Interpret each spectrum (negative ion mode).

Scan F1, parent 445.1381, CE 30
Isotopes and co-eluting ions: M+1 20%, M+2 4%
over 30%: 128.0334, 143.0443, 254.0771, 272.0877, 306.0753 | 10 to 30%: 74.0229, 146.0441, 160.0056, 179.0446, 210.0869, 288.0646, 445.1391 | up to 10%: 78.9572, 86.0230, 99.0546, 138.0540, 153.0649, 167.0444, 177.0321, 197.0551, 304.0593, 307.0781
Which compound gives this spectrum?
Level 4: C18H19FN8O5 | [M-H]-. RT = 8.1 min.
Assigned peaks: 146.0441 C5H8NO4- | 167.0444 C7H7N2O3- | 179.0446 C8H7N2O3- | 197.0551 C8H9N2O4- | 210.0869 C9H12N3O3- | 272.0877 C11H10N7O2- | 288.0646 C13H9FN4O3-• | 306.0753 C13H11FN4O4-• | 445.1391 C18H18FN8O5- precursor

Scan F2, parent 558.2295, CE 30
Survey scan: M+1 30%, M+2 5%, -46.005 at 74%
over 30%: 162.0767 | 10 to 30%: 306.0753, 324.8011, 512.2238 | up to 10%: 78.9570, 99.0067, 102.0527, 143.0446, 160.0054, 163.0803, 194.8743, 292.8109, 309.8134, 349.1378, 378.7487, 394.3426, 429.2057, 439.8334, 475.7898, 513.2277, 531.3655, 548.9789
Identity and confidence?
Composition C25H32N7O8-; not identified further. Class: Purine nucleosides. RT = 8.9 min.
Assigned peaks: 143.0446 C5H7N2O3- | 306.0753 C18H12NO4- | 512.2238 C24H30N7O6- (CH2O2 lost)

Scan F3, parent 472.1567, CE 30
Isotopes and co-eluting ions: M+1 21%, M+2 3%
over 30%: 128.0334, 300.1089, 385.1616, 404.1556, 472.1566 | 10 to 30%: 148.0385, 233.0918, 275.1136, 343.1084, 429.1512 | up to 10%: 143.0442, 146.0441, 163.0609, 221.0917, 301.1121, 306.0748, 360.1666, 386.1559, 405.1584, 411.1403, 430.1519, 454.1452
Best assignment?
C20H22N7O7-; most likely C20H23N7O7 as [M-H]-. No structure assigned. Class: Carboxylic acids and derivatives. RT = 8.1 min.
Candidates for C20H23N7O7 [M-H]-, with the chance of each: N=c1nc(O)c2c([nH]1)N=CC(CNc1ccc(C(=O)NC(CCC(=O)O)C(=O)O)cc1)N2CO (0.14) | CN1C(=O)c2nc(N)nc(=O)n2CC1CNc1ccc(C(=O)NC(CCC(=O)O)C(=O)O)cc1 (0.07) | Nc1nc(O)c2c(n1)NC(CNc1ccc(C(=O)NC(CCC(=O)O)C(=O)O)cc1)CN2C=O (0.04) | something else (0.75)
Assigned peaks: 146.0441 C5H8NO4- | 221.0917 C11H13N2O3- | 233.0918 C12H13N2O3- | 275.1136 C13H15N4O3- | 300.1089 C14H14N5O3- | 360.1666 C17H22N5O4- | 385.1616 C18H21N6O4- (C2HNO3 lost) | 386.1559 C17H20N7O4- (C3H2O3 lost) | 404.1556 C18H22N5O6- (C2N2O lost) | 411.1403 C19H19N6O5- (CH3NO2 lost) | 429.1512 C19H21N6O6- (HNCO lost) | 454.1452 C20H20N7O6- (H2O lost) | 472.1566 C20H22N7O7- precursor

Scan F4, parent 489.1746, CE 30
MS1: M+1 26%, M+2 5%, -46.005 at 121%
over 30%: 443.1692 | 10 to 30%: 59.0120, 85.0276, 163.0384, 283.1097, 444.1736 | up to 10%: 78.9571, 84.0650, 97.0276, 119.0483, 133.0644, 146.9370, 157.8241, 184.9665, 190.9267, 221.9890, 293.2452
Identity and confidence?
Composition C25H29O10-; not identified further. RT = 10.7 min.
Assigned peaks: 133.0644 C9H9O- | 163.0384 C9H7O3- | 443.1692 C24H27O8- (CH2O2 lost)

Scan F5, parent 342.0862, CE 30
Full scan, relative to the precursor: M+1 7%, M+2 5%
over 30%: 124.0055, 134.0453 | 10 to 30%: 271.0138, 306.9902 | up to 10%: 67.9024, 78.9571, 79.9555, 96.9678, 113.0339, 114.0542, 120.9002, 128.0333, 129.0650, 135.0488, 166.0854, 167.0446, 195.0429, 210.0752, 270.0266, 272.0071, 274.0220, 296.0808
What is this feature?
Composition C12H16N5O5S-; not identified further. RT = 8.1 min.
Assigned peaks: 134.0453 C4H8NO4- | 195.0429 C5H11N2O4S- | 296.0808 C11H14N5O3S- (CH2O2 lost)

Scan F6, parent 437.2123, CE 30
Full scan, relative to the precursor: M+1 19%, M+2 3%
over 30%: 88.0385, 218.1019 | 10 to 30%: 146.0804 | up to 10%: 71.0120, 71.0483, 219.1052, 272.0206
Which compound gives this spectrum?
Composition C18H33N2O10-; not identified further. Class: Organooxygen compounds. RT = 8.1 min.
Assigned peaks: 218.1019 C9H16NO5-

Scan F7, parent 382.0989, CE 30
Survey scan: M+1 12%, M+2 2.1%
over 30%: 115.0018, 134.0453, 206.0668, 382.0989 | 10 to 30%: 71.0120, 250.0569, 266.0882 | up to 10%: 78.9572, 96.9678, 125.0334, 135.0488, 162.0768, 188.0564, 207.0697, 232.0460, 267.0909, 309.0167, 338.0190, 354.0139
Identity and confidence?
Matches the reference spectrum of S-N6-succinyladenosine. Formula C14H17N5O8, ion [M-H]-, structure C(=O)(O)CC(Nc1ncnc2c1ncn2C1OC(CO)C(O)C1O)C(=O)O. Isomers are not excluded. Belongs to Nucleosides, nucleotides, and analogues > Purine nucleosides. RT = 8.1 min.
Assigned peaks: 134.0453 C4H8NO4- | 188.0564 C8H6N5O- | 206.0668 C8H8N5O2- | 232.0460 C9H6N5O3- | 250.0569 C9H8N5O4- (*n1cnc2c(NC(CC(=O)O)C(=O)O)ncnc21) | 266.0882 C10H12N5O4- (*Nc1ncnc2c1ncn2C1OC(CO)C(O)C1O) | 382.0989 C14H16N5O8- precursor

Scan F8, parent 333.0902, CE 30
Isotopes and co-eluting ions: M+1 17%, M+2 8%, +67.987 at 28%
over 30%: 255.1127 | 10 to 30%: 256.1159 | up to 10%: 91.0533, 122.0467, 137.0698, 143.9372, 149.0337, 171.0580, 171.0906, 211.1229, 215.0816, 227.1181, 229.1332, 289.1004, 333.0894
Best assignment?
C16H17N2O4S-; most likely C16H18N2O4S as [M-H]-. No structure assigned. RT = 9.5 min.
Candidates for C16H18N2O4S [M-H]-, with the chance of each: benzylpenicillenic acid, CC(C)(S)C(NC=C1N=C(Cc2ccccc2)OC1=O)C(=O)O (0.35) | Penicillin G, CC1(C)SC2C(NC(=O)Cc3ccccc3)C(=O)N2C1C(=O)O (0.19) | benzylpenillic acid, CC1(C)SC2C(C(=O)O)N=C(Cc3ccccc3)N2C1C(=O)O (0.06) | CC1(C)SC(C2N=C(Cc3ccccc3)OC2=O)NC1C(=O)O (0.04) | something else (0.36)
Assigned peaks: 149.0337 C7H5N2O2- | 171.0580 C7H11N2OS- | 211.1229 C14H15N2- | 255.1127 C15H15N2O2- (CH2O2S lost) | 289.1004 C15H17N2O2S- (CO2 lost) | 333.0894 C16H17N2O4S- precursor

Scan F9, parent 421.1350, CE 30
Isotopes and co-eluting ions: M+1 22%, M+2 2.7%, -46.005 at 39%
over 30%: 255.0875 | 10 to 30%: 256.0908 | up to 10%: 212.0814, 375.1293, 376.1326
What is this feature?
Composition C18H21N4O8-; not identified further. Class: Pteridines and derivatives. RT = 8.4 min.
Assigned peaks: 212.0814 C12H10N3O- | 255.0875 C13H11N4O2- | 375.1293 C17H19N4O6- (CH2O2 lost)

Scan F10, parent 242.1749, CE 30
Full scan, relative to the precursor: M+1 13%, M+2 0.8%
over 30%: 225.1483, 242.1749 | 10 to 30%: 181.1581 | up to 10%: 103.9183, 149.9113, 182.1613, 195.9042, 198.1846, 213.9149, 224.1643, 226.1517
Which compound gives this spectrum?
Composition C13H24NO3-; not identified further. Class: Fatty Acyls. RT = 10.3 min.
Assigned peaks: 181.1581 C12H21O- (CH3NO2 lost) | 198.1846 C12H24NO- (CO2 lost) | 224.1643 C13H22NO2- (H2O lost) | 225.1483 C13H21O3- (NH3 lost) | 242.1749 C13H24NO3- precursor

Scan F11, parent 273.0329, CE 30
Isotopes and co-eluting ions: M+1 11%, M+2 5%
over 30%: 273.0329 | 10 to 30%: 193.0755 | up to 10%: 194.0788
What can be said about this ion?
[M-H]- of C13H10N2O3S: Ensulizole, O=S(=O)(O)c1ccc2nc(-c3ccccc3)[nH]c2c1. Class: Benzimidazoles. RT = 8.3 min.
Candidates for C13H10N2O3S [M-H]-, with the chance of each: Ensulizole, O=S(=O)(O)c1ccc2nc(-c3ccccc3)[nH]c2c1 (0.91) | something else (0.09)
Assigned peaks: 193.0755 C13H9N2- (*c1ccc2nc(-c3ccccc3)[nH]c2c1) | 273.0329 C13H9N2O3S- precursor

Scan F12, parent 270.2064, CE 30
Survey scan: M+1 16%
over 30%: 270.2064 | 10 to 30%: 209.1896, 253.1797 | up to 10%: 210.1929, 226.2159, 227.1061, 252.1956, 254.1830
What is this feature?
C15H28NO3-; most likely C15H29NO3 as [M-H]-. No structure assigned. Class: Fatty Acyls. RT = 11.1 min.
Candidates for C15H29NO3 [M-H]-, with the chance of each: 15-amino-15-oxopentadecanoic acid, NC(=O)CCCCCCCCCCCCCC(=O)O (in silico) (0.20) | something else (0.80)
Assigned peaks: 209.1896 C14H25O- (CH3NO2 lost) | 226.2159 C14H28NO- (CO2 lost) | 252.1956 C15H26NO2- (H2O lost) | 253.1797 C15H25O3- (NH3 lost) | 270.2064 C15H28NO3- precursor

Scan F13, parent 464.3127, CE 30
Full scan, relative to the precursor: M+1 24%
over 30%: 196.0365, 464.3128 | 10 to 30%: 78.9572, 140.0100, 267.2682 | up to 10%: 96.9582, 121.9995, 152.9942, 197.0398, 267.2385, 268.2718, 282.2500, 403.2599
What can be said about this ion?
Composition C23H47NO6P-; not identified further. Class: Glycerophospholipids. RT = 11.1 min.
Assigned peaks: 140.0100 C2H7NO4P- | 152.9942 C3H6O5P- | 196.0365 C5H11NO5P- | 267.2682 C18H35O- | 403.2599 C21H40O5P- (C2H7NO lost) | 464.3128 C23H47NO6P- precursor

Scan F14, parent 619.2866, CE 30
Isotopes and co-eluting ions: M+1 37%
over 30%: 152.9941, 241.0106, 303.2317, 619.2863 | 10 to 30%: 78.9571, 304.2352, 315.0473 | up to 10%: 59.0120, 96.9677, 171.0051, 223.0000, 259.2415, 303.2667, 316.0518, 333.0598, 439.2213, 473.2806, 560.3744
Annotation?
lysophosphatidylinositol; LPI 20:4; C29H49O12P; [M-H]-. RT = 11.2 min.
Assigned peaks: 152.9941 C3H6O5P- | 223.0000 C6H8O7P- | 241.0106 C6H10O8P- | 259.2415 C19H31- | 303.2317 C20H31O2- | 315.0473 C9H16O10P- | 619.2863 C29H48O12P- precursor

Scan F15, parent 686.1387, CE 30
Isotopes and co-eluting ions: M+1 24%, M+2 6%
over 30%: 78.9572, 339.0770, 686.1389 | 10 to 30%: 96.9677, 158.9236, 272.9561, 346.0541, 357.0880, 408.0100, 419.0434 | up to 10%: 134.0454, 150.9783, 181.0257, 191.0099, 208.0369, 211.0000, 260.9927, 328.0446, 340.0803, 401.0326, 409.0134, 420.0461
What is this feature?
Neutral formula C21H35N7O13P2S ([M-H]-); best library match 3'-Dephosphocoenzyme A, SMILES CC(C)(COP(=O)(O)OP(=O)(O)OCC1OC(n2cnc3c(N)ncnc32)C(O)C1O)C(O)C(=O)NCCC(=O)NCCS. Belongs to Purine nucleotides. RT = 8.1 min

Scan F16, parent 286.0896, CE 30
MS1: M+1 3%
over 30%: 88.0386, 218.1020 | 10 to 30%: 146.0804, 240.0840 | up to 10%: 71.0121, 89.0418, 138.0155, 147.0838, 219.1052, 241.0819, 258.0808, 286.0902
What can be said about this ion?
Composition C10H17NNaO7-; not identified further. Class: Organooxygen compounds. Another ion of the same compound would help confirm this. RT = 8.2 min.
Assigned peaks: 146.0804 C6H12NO3- | 218.1020 C9H16NO5- (CHNaO2 lost) | 240.0840 C9H15NNaO5- (CH2O2 lost) | 286.0902 C10H17NNaO7- precursor

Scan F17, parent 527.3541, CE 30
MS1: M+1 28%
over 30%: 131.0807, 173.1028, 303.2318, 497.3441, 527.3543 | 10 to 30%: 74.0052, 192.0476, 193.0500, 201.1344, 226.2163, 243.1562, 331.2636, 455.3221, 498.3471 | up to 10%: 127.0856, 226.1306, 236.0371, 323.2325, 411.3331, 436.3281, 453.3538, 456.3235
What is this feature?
C25H47N6O6-; most likely C25H48N6O6 as [M-H]-. No structure assigned. RT = 10.4 min.
Candidates for C25H48N6O6 [M-H]-, with the chance of each: CCCCCCCCCCCCCC(=O)NC(CO)C(=O)NCC(=O)NC(CCCNC(=N)N)C(=O)O (in silico) (0.08) | CCCCCCCCCCCCCC(=O)NCC(=O)NC(CO)C(=O)NC(CCCNC(=N)N)C(=O)O (in silico) (0.08) | something else (0.84)
Assigned peaks: 173.1028 C6H13N4O2- | 201.1344 C8H17N4O2- | 226.2163 C14H28NO- | 243.1562 C9H19N6O2- | 303.2318 C20H31O2- | 323.2325 C18H31N2O3- | 453.3538 C23H45N6O3- (C2H2O3 lost) | 455.3221 C23H43N4O5- (C2H4N2O lost) | 497.3441 C24H45N6O5- (CH2O lost) | 527.3543 C25H47N6O6- precursor

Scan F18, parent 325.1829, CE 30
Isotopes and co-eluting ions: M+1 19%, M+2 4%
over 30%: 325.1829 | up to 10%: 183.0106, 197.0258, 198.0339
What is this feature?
C18H29O3S-; most likely C18H30O3S as [M-H]-. No structure assigned. Class: Benzene and substituted derivatives. RT = 11.2 min.
Candidates for C18H30O3S [M-H]-, with the chance of each: 4-dodecan-3-ylbenzenesulfonic acid, CCCCCCCCCC(CC)c1ccc(S(=O)(=O)O)cc1 (0.28) | something else (0.72)
Assigned peaks: 183.0106 C8H7O3S- | 197.0258 C9H9O3S- | 198.0339 C9H10O3S-• | 325.1829 C18H29O3S- precursor

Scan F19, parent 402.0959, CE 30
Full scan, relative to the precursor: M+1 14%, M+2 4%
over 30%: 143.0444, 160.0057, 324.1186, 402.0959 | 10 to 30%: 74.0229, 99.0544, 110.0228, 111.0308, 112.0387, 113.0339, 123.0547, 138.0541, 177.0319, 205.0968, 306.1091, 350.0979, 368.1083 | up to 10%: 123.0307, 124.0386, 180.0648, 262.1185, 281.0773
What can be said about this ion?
C15H20N3O8S-; most likely C15H21N3O8S as [M-H]-. No structure assigned. Class: Carboxylic acids and derivatives. RT = 8.1 min.
Assigned peaks: 123.0547 C6H7N2O- | 143.0444 C5H7N2O3- | 160.0057 C5H6NO3S- | 180.0648 C9H10NO3- | 205.0968 C11H13N2O2- | 262.1185 C13H16N3O3- | 324.1186 C14H18N3O6- (CH2O2S lost) | 350.0979 C15H16N3O7- (H4OS lost) | 368.1083 C15H18N3O8- (H2S lost) | 402.0959 C15H20N3O8S- precursor

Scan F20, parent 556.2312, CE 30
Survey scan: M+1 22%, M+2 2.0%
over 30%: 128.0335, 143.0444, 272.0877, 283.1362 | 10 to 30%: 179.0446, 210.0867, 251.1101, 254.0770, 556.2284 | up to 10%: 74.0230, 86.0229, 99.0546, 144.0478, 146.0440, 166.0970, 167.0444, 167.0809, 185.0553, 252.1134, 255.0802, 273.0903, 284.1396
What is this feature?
Composition C25H38N3O9S-; not identified further. Class: Carboxylic acids and derivatives. RT = 9.9 min.
Assigned peaks: 143.0444 C5H7N2O3- | 146.0440 C5H8NO4- | 179.0446 C8H7N2O3- | 210.0867 C9H12N3O3- | 251.1101 C14H19O2S- | 254.0770 C10H12N3O5- | 272.0877 C10H14N3O6- | 283.1362 C15H23O3S- | 556.2284 C25H38N3O9S- precursor

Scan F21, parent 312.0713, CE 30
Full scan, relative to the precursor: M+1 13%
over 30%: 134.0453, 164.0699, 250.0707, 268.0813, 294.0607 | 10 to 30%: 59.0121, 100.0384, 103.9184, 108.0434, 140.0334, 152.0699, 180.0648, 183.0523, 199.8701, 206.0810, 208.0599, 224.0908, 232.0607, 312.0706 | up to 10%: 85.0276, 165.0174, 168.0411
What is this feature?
Composition C13H14NO8-; not identified further. RT = 8.8 min.
Assigned peaks: 134.0453 C4H8NO4- | 140.0334 C6H6NO3- | 152.0699 C8H10NO2- | 164.0699 C9H10NO2- | 165.0174 C8H5O4- | 180.0648 C9H10NO3- | 183.0523 C8H9NO4-• | 206.0810 C11H12NO3- | 208.0599 C10H10NO4- | 224.0908 C11H14NO4- (C2O4 lost) | 232.0607 C12H10NO4- (CH4O4 lost) | 250.0707 C12H12NO5- (CH2O3 lost) | 268.0813 C12H14NO6- (CO2 lost) | 294.0607 C13H12NO7- (H2O lost) | 312.0706 C13H14NO8- precursor

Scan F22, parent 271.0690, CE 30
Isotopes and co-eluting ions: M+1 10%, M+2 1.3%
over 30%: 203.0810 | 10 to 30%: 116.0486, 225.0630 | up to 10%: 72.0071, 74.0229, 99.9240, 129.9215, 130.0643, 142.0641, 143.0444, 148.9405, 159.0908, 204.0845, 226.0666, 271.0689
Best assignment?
Composition C12H12N2NaO4-; not identified further. Class: Indoles and derivatives. Another ion of the same compound would help confirm this. RT = 8.2 min.
Assigned peaks: 159.0908 C10H11N2- | 203.0810 C11H11N2O2- (CHNaO2 lost) | 225.0630 C11H10N2NaO2- (CH2O2 lost) | 271.0689 C12H12N2NaO4- precursor

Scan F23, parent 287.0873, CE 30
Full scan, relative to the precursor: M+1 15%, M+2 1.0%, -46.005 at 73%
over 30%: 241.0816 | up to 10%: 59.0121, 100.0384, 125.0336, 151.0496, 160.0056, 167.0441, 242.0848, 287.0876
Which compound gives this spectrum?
Composition C11H15N2O7-; not identified further. Class: Pyrimidine nucleosides. RT = 8.0 min.
Assigned peaks: 241.0816 C10H13N2O5- (CH2O2 lost) | 287.0876 C11H15N2O7- precursor

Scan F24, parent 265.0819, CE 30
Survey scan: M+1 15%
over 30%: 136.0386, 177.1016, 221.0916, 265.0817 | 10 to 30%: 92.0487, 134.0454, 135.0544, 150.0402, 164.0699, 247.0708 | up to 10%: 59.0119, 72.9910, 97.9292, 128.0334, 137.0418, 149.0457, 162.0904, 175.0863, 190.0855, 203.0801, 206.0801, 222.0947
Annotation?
[M-H]- of C12H14N2O5: Aminobenzoyl-glutamate, Nc1ccc(C(=O)NC(CCC(=O)O)C(=O)O)cc1. Class: Carboxylic acids and derivatives. RT = 8.1 min.
Candidates for C12H14N2O5 [M-H]-, with the chance of each: Aminobenzoyl-glutamate, Nc1ccc(C(=O)NC(CCC(=O)O)C(=O)O)cc1 (0.93) | something else (0.07)
Assigned peaks: 134.0454 C4H8NO4- | 136.0386 C7H6NO2- | 150.0402 C4H8NO5- | 162.0904 C10H12NO- | 164.0699 C9H10NO2- | 177.1016 C10H13N2O- (C2O4 lost) | 206.0801 C11H12NO3- (CHNO2 lost) | 221.0916 C11H13N2O3- (CO2 lost) | 247.0708 C12H11N2O4- (H2O lost) | 265.0817 C12H13N2O5- precursor

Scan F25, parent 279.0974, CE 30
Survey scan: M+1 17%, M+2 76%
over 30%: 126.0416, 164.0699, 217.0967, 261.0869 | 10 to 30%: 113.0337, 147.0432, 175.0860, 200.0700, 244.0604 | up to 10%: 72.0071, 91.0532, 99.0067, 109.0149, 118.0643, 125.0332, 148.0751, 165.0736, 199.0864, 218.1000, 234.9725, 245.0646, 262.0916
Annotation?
Best ion formula, uncertain: C13H15N2O5-. Another ion of the same compound would help confirm this. RT = 8.2 min.
Assigned peaks: 148.0751 C9H10NO- | 164.0699 C9H10NO2- | 175.0860 C10H11N2O- | 199.0864 C12H11N2O- (CH4O4 lost) | 200.0700 C12H10NO2- (CH5NO3 lost) | 217.0967 C12H13N2O2- (CH2O3 lost) | 244.0604 C13H10NO4- (H2O + NH3 lost) | 261.0869 C13H13N2O4- (H2O lost)

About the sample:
Organism or sample type: Homo sapiens
Study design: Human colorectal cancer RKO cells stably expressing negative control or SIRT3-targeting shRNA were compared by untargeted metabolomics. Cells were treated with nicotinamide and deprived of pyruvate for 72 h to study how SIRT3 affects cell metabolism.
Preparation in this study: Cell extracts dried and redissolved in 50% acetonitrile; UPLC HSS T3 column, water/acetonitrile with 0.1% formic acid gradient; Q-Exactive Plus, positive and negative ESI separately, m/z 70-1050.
Material: colorectal cancer cells
Treatment: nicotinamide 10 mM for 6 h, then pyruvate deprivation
Method: negative mode, HSS T3 reversed phase
Genotype: SIRT3 knockdown (shSIRT3)
Strain: RKO
Time: 72 h pyruvate deprivation
Dataset: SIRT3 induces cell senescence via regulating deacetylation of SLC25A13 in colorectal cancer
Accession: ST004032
